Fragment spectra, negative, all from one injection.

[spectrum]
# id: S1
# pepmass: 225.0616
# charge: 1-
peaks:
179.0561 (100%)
The ion is C7H13O8-. (p = 0.92). It comes off at 1160 s. CE 35.

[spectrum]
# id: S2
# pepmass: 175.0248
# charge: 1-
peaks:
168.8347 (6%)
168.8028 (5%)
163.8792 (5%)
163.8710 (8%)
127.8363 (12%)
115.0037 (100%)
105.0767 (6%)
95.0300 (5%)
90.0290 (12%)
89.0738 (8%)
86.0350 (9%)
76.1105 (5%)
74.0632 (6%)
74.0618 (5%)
The ion is C6H7O6-. (p = 0.98). It comes off at 1190 s. CE 35.

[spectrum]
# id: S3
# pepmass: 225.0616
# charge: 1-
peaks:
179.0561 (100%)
The ion is C7H13O8-. (p = 0.94). It comes off at 1221 s. CE 35.

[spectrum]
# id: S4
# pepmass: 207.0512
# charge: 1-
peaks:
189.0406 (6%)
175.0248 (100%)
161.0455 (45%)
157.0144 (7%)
The ion is C7H11O7-. (p = 0.98). It comes off at 1243 s. CE 35.

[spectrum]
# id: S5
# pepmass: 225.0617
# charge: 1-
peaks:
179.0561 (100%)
The ion is C7H13O8-. (p = 0.96). It comes off at 1284 s. CE 35.

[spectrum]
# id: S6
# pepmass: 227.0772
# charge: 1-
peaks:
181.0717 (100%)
The ion is C7H15O8-. (p = 0.99). It comes off at 1319 s. CE 35.

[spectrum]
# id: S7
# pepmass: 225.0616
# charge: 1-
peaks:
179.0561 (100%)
The ion is C7H13O8-. (p = 0.97). It comes off at 1331 s. CE 35.

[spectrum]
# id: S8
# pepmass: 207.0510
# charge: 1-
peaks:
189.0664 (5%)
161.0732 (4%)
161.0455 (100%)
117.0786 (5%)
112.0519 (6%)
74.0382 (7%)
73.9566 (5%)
The ion is C7H11O7-. (p = 0.98). It comes off at 1360 s. CE 35.

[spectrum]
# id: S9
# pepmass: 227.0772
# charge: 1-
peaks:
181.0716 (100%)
The ion is C7H15O8-. (p = 0.96). It comes off at 1372 s. CE 35.

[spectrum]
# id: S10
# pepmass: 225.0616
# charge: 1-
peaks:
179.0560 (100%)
The ion is C7H13O8-. (p = 0.97). It comes off at 1391 s. CE 35.

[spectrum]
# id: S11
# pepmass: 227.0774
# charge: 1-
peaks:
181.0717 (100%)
The ion is C7H15O8-. Class: Organooxygen compounds. Another ion of the same compound would help confirm this. (p = 0.94). It comes off at 1437 s. CE 35.

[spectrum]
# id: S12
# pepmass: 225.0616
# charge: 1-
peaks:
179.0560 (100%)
The ion is C7H13O8-. (p = 0.92). It comes off at 1449 s. CE 35.

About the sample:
Listed for the study as a whole: Petroselinum crispum, blank sample
Instrument: LTQ-FT (Thermo Fisher Scientific)
Run details: treatment: greenhouse grown, 15N labeled; tissue: shoot; cultivar: Paramount
Data set: LC-MS analysis of parsley
Repository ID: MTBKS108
